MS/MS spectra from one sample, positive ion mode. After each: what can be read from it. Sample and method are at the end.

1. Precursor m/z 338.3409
83.0844|100 [C6H11+]
69.0687|88 [C5H9+]
95.0841|78 [C7H11+]
97.0996|70 [C7H13+]
81.0687|60 [C6H9+]
121.0997|55 [C9H13+]
93.0684|55 [C7H9+]
107.0838|52 [C8H11+]
135.1151|50 [C10H15+]
97.0632|47 [C6H9O+]
Best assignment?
Composition C22H44NO+; not identified further. Confidence 1.00. Elutes at 9.9 min.

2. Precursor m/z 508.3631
454.3297|100 [C29H44NO3+ (loss of 3 H2O)]
379.2987|42
145.1000|40 [C11H13+]
253.1923|29 [C19H25+]
159.1149|26 [C12H15+]
227.1783|22 [C17H23+]
455.3356|19
121.1003|19 [C9H13+]
161.1302|17 [C12H17+]
157.0990|16 [C12H13+]
Annotation?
Likely formula C29H49NO6 ([M+H]+, ion C29H50NO6+). Confidence 0.94. Elutes at 5.7 min.
Candidates for C29H49NO6 [M+H]+, with the chance of each: CC(CCCC(C)C1CCC2C3C(O)CC4CC(O)CCC4(C)C3CC(O)C12C)C(=O)NCC(=O)O (in silico), p=0.16; other, p=0.84

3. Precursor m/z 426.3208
355.2615|100 [C24H35O2+ (loss of H9NO3)]
356.2651|25
213.1611|15 [C16H21+]
411.2213|14
393.2075|11
227.1790|9 [C17H23+ (loss of C7H21NO5)]
159.1152|8 [C12H15+]
199.1452|7 [C15H19+]
254.2030|7
412.2202|7
Which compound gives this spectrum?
C24H40O5, [M+NH4]+: cholic acid or an isomer (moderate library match). CC(CCC(=O)O)C1CCC2C3C(O)CC4CC(O)CCC4(C)C3CC(O)C12C. Elutes at 5.5 min.

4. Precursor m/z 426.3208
355.2622|100 [C24H35O2+ (loss of H9NO3)]
356.2652|32
411.2213|20
393.2054|16
245.1534|12
213.1614|12 [C16H21+]
161.1288|12
159.1150|11 [C12H15+]
199.1463|10 [C15H19+]
147.1162|10 [C11H15+]
Best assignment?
Level 3: C24H40O5 | [M+NH4]+ | cholic acid or isomer | CC(CCC(=O)O)C1CCC2C3C(O)CC4CC(O)CCC4(C)C3CC(O)C12C. Elutes at 5.5 min.

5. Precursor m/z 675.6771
338.3401|100 [C22H44NO+]
339.3433|25
321.3130|24 [C22H41O+]
303.3035|14 [C22H39+]
97.1000|9 [C7H13+]
111.1147|8 [C8H15+]
198.1834|7 [C12H24NO+]
163.1458|6 [C12H19+]
149.1315|6 [C11H17+]
95.0845|5 [C7H11+]
What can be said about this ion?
Composition C44H87N2O2+; not identified further. Confidence 0.99. Elutes at 9.9 min.

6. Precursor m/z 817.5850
355.2624|100 [C24H35O2+]
373.2736|66 [C24H37O3+]
356.2651|28
374.2768|18
337.2519|6
407.2751|6 [C24H39O5+]
391.2821|6 [C24H39O4+]
375.2813|3
Annotation?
Composition C48H81O10+; not identified further. Confidence 1.00. Elutes at 4.8 min.

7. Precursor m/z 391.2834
355.2628|100 [C24H35O2+ (loss of 2 H2O)]
213.1624|56 [C16H21+ (loss of C8H18O4)]
145.0996|32 [C11H13+]
159.1151|31 [C12H15+]
147.1155|28 [C11H15+]
133.0994|28 [C10H13+]
105.0686|28 [C8H9+]
119.0837|28 [C9H11+]
356.2651|22
199.1476|21 [C15H19+ (loss of C9H20O4)]
Annotation?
cholic acid, C24H40O5, [M+H-H2O]+, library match (level 2). SMILES CC(CCC(=O)O)C1CCC2C3C(O)CC4CC(O)CCC4(C)C3CC(O)C12C. Elutes at 5.4 min.

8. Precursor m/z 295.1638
136.0740|100 [C8H10NO+ (loss of C7H13NO3)]
91.0527|49 [C7H7+]
119.0488|24 [C8H7O+ (loss of C7H16N2O3)]
137.0786|12
144.0779|7 [C10H10N+ (loss of C5H13NO4)]
107.0476|7 [C7H7O+ (loss of C8H16N2O3)]
71.0470|6 [C4H7O+]
86.0932|6
82.0666|5
176.0734|5
Annotation?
H-Tyr-Leu-OH, CC(C)CC(NC(=O)C(N)Cc1ccc(O)cc1)C(=O)O or a close isomer (C15H22N2O4, [M+H]+). Confidence 0.93. Elutes at 3.0 min.
Candidates for C15H22N2O4 [M+H]+, with the chance of each: H-Tyr-Leu-OH, CC(C)CC(NC(=O)C(N)Cc1ccc(O)cc1)C(=O)O, p=0.40; H-Tyr-Ile-OH, CCC(C)C(NC(=O)C(N)Cc1ccc(O)cc1)C(=O)O, p=0.09; other, p=0.51

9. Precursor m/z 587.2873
464.2166|100
465.2220|82
462.2033|63 [C31H28NO3+ (loss of C2H11N3O3)]
463.2069|40 [C28H31O6+ (loss of C5H8N4)]
466.2321|36
348.2069|27
421.2346|24
392.1959|21
467.2354|21
406.2127|18
Annotation?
Likely formula C33H38N4O6 ([M+H]+, ion C33H39N4O6+). Confidence 0.92. Elutes at 4.8 min.
Candidates for C33H38N4O6 [M+H]+, with the chance of each: C=CC1=C(C)C(Cc2[nH]c(C=c3[nH]c(=CC4=NC(=O)C(C)C4=CC)c(C)c3CCC(=O)O)c(CCC(=O)O)c2C)NC1=O, p=0.30; other, p=0.70

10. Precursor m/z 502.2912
236.1264|100 [C13H18NO3+]
502.2895|37 [C27H40N3O6+ precursor]
137.0579|29 [C8H9O2+]
237.1292|19
179.0688|10 [C10H11O3+]
250.1430|6 [C14H20NO3+]
307.1996|5
100.0734|3
86.0939|3
Best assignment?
Likely formula C27H39N3O6 ([M+H]+, ion C27H40N3O6+). Confidence 0.97. Elutes at 3.6 min.
Candidates for C27H39N3O6 [M+H]+, with the chance of each: COc1cc(CCC(=O)NCCCCNCCCNC(=O)CCc2ccc(O)c(OC)c2)ccc1O (in silico), p=0.16; COc1ccc(CCC(=O)NCCCCNCCCNC(=O)CCc2ccc(OC)c(O)c2)cc1O (in silico), p=0.03; other, p=0.81

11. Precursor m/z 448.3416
430.3301|100 [C27H44NO3+ (loss of H2O)]
431.3357|21
128.0697|13 [C6H10NO2+]
273.2197|9 [C19H29O+ (loss of C8H17NO3)]
428.3205|7
100.0765|7 [C5H10NO+]
248.0608|6
117.8935|5
145.0989|5 [C11H13+]
81.0692|4 [C6H9+]
Which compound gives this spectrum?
Composition C27H46NO4+; not identified further. Confidence 1.00. Elutes at 4.4 min.

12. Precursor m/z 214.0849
168.0797|100 [C12H10N+ (loss of CH2O2)]
167.0720|61
154.0631|28 [C11H8N+ (loss of C2H4O2)]
130.0619|12 [C9H8N+ (loss of C4H4O2)]
128.0478|10 [C9H6N+ (loss of C4H6O2)]
84.9585|8
143.0729|8
141.0668|7 [C11H9+ (loss of C2H3NO2)]
170.0915|6
103.0536|6 [C8H7+ (loss of C5H5NO2)]
What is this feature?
Likely formula C13H11NO2 ([M+H]+, ion C13H12NO2+). Confidence 0.92. Elutes at 3.0 min.
Candidates for C13H11NO2 [M+H]+, with the chance of each: 5-(1H-indol-3-yl)penta-2,4-dienoic acid, O=C(O)C=CC=Cc1c[nH]c2ccccc12, p=0.07; 2-(3H-pyrrolo[1,2-a]indol-3-yl)acetic acid, O=C(O)CC1C=Cn2c1cc1ccccc12, p=0.05; other, p=0.88

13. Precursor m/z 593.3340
180.1003|100 [C10H14NO2+]
303.1701|79
343.1646|21
301.1542|15
468.2478|14
181.1053|12
344.1733|9 [C22H22N3O+]
304.1696|8
345.1760|7
591.3085|6
Annotation?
Likely formula C33H44N4O6 ([M+H]+, ion C33H45N4O6+). Confidence 0.99. Elutes at 5.7 min.
Candidates for C33H44N4O6 [M+H]+, with the chance of each: Urobilinogen, CCC1=C(C)C(Cc2[nH]c(Cc3[nH]c(CC4NC(=O)C(C)=C4CC)c(C)c3CCC(=O)O)c(CCC(=O)O)c2C)NC1=O, p=0.47; CCC1=C(C)C(Cc2[nH]c(Cc3[nH]c(CC4NC(=O)C(CC)=C4C)c(C)c3CCC(=O)O)c(CCC(=O)O)c2C)NC1=O, p=0.14; other, p=0.39

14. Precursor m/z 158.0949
143.0706|100
115.0513|91 [C9H7+ (loss of C2H5N)]
142.0643|32 [C10H8N+ (loss of CH4)]
130.0649|24 [C9H8N+ (loss of C2H4)]
117.0551|23
116.0580|19
90.0437|16
89.0382|15 [C7H5+ (loss of C4H7N)]
128.0587|11
156.0798|11
Annotation?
Composition C11H12N+; not identified further. May be an in-source fragment. Confidence 1.00. Elutes at 3.0 min.

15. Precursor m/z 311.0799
156.0745|100 [C6H10N3O2+ (loss of C6H5NO2S)]
92.0484|78 [C6H6N+]
108.0428|64 [C6H6NO+]
156.0098|28 [C6H6NO2S+ (loss of C6H9N3O2)]
154.0593|20 [C6H8N3O2+ (loss of C6H7NO2S)]
173.0576|17
141.0523|13 [C7H9O3+ (loss of C5H6N4OS)]
127.0486|10 [C5H7N2O2+ (loss of C7H8N2O2S)]
124.0492|9 [C5H6N3O+ (loss of C7H9NO3S)]
311.0783|9 [C12H15N4O4S+ precursor]
Which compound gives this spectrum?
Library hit: Sulfadimethoxine; C12H14N4O4S; [M+H]+; COc1cc(NS(=O)(=O)c2ccc(N)cc2)nc(OC)n1. Elutes at 4.3 min.

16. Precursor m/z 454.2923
313.2733|100 [C19H37O3+ (loss of C2H8NO4P)]
282.2791|37 [C18H36NO+ (loss of C3H9O6P)]
314.2805|20
71.0855|9 [C5H11+]
109.1007|8 [C8H13+]
85.0996|7 [C6H13+]
123.1165|5 [C9H15+]
98.9808|5
155.0093|5
95.0829|4 [C7H11+]
Annotation?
Lipid: LPE 16:0 (C21H44NO7P, [M+H]+). Elutes at 6.6 min.

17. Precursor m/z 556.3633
337.2524|100
166.0839|70 [C9H12NO2+]
502.3311|57 [C33H44NO3+ (loss of 3 H2O)]
120.0798|40 [C8H10N+]
319.2397|32 [C24H31+]
338.2552|32
182.0807|26
553.3334|26
503.3364|25
167.0886|24
Identity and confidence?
Level 3: C33H49NO6 | [M+H]+ | Phe-CA or isomer | CC(CCC(=O)NC(Cc1ccccc1)C(=O)O)C1CCC2C3C(O)CC4CC(O)CCC4(C)C3CC(O)C12C. Elutes at 5.8 min.

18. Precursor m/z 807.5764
415.2807|100
416.2845|28
357.2774|22 [C24H37O2+]
433.2906|8
358.2815|6
417.2866|5
449.2574|3
Best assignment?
Composition C48H80NaO8+; not identified further. Confidence 1.00. Elutes at 6.2 min.

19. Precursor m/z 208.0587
116.0474|100 [C8H6N+ (loss of C2H4O4)]
144.0428|90 [C9H6NO+ (loss of CH2O2 + H2O)]
162.0538|64 [C9H8NO2+ (loss of CH2O2)]
134.0584|27 [C8H8NO+ (loss of C2H2O3)]
148.0380|22 [C8H6NO2+ (loss of C2H4O2)]
89.0368|16 [C7H5+ (loss of C3H5NO4)]
117.0504|11
106.0650|11 [C7H8N+ (loss of C3H2O4)]
107.0496|7 [C7H7O+ (loss of C3H3NO3)]
163.0547|6
What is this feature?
Likely formula C10H9NO4 ([M+H]+, ion C10H10NO4+). Confidence 0.98. Elutes at 2.9 min.
Candidates for C10H9NO4 [M+H]+, with the chance of each: 2-(7-hydroxy-2-oxo-1,3-dihydroindol-3-yl)acetic acid, O=C(O)CC1C(=O)Nc2c(O)cccc21, p=0.14; 2-(6-hydroxy-2-oxo-1,3-dihydroindol-3-yl)acetic acid, O=C(O)CC1C(=O)Nc2cc(O)ccc21, p=0.05; 2-(5-hydroxy-2-oxo-1,3-dihydroindol-3-yl)acetic acid, O=C(O)CC1C(=O)Nc2ccc(O)cc21 (in silico), p=0.03; other, p=0.78

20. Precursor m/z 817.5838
355.2622|100 [C24H35O2+]
373.2727|95 [C24H37O3+]
356.2654|29
374.2762|27
337.2514|4
357.2684|4
391.2831|4
375.2790|4
What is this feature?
Composition C48H81O10+; not identified further. Confidence 1.00. Elutes at 5.5 min.

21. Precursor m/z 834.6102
431.2762|100 [C26H39O5+]
373.2729|28
355.2623|20 [C24H35O2+]
426.3201|13 [C24H44NO5+]
432.2798|12
374.2758|7
356.2657|4
427.3227|4
Which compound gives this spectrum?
Composition C48H84NO10+; not identified further. Confidence 0.97. Elutes at 5.5 min.

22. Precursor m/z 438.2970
266.2829|100 [C18H36N+ (loss of C3H9O6P)]
284.2917|20 [C18H38NO+ (loss of C3H7O5P)]
267.2871|18
84.0804|6 [C5H10N+]
155.0091|5 [C3H8O5P+]
123.0768|5
420.2899|4
235.0934|4
What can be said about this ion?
[M+H]+ of C21H44NO6P. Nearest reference: LPE O-16:1; the fit is partial. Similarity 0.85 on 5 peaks. Elutes at 6.8 min.

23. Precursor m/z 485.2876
313.2718|100 [C19H37O3+ (loss of C3H9O6P)]
314.2781|26
98.9823|15
155.0117|8
173.0192|7 [C3H10O6P+]
247.0573|7
95.0849|5
120.9652|5
315.2813|5
137.1290|5
What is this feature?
C22H45O9P, [M+H]+: LPG 16:0 or an isomer (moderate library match). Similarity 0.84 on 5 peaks. Elutes at 6.9 min.

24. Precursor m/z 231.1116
143.0712|100
158.0949|65 [C11H12N+ (loss of C2H3NO2)]
168.0787|33 [C12H10N+ (loss of CH5NO2)]
130.0632|28 [C9H8N+ indolylmethyl (quinolinium)]
156.0786|25 [C11H10N+ (loss of C2H5NO2)]
144.0766|14
154.0629|14 [C11H8N+ (loss of C2H7NO2)]
167.0716|13
157.0865|12
118.0635|10 [C8H8N+ (loss of C5H7NO2)]
What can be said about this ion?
Putatively Tetrahydroharman-3-carboxylic acid (C13H14N2O2, [M+H]+): CC1NC(C(=O)O)Cc2c1[nH]c1ccccc21. Elutes at 3.0 min.

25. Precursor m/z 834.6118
431.2764|100 [C26H39O5+]
373.2697|20 [C24H37O3+]
426.3208|15 [C24H44NO5+]
355.2624|12 [C24H35O2+]
432.2785|11
374.2802|5 [C27H36N+]
356.2681|4
449.2840|4
429.2581|4
Identity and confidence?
Ion formula probably C48H84NO10+. This ion alone may not settle the call. Confidence 0.85. Elutes at 5.5 min.

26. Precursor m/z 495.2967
495.2963|100 [C28H39N4O4+ precursor]
466.2674|39 [C27H36N3O4+ (loss of CH3N)]
452.2549|16 [C26H34N3O4+ (loss of C2H5N)]
467.2698|14
155.1171|14 [C8H15N2O+]
225.0892|14 [C15H13O2+]
421.2053|12 [C25H29N2O4+ (loss of C3H10N2)]
478.2693|10 [C28H36N3O4+ (loss of NH3)]
100.0750|8 [C5H10NO+]
479.2766|7
Identity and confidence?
Likely formula C28H38N4O4 ([M+H]+, ion C28H39N4O4+). Confidence 0.90. Elutes at 3.2 min.
Candidates for C28H38N4O4 [M+H]+, with the chance of each: O=C1CC2NCCCNCCCCN(CCCN1)C(=O)CCc1ccc(O)c(c1)Oc1ccc2cc1 (in silico), p=0.14; O=C1CC2NCCCNCCCCN(CCCN1)C(=O)C(Cc1ccc(O)cc1)c1cc2ccc1O (in silico), p=0.03; other, p=0.83

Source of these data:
Sample origin: Homo sapiens
Mass spectrometer: maXis
Preparation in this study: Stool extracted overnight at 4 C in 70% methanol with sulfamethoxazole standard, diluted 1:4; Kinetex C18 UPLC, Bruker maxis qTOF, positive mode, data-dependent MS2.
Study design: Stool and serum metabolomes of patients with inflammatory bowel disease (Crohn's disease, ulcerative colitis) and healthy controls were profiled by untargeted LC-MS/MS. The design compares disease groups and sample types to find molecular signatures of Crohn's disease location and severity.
Sample: clinical group: Crohn's disease; material: feces
Data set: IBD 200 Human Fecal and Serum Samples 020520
Tags: human, fecal, IBD
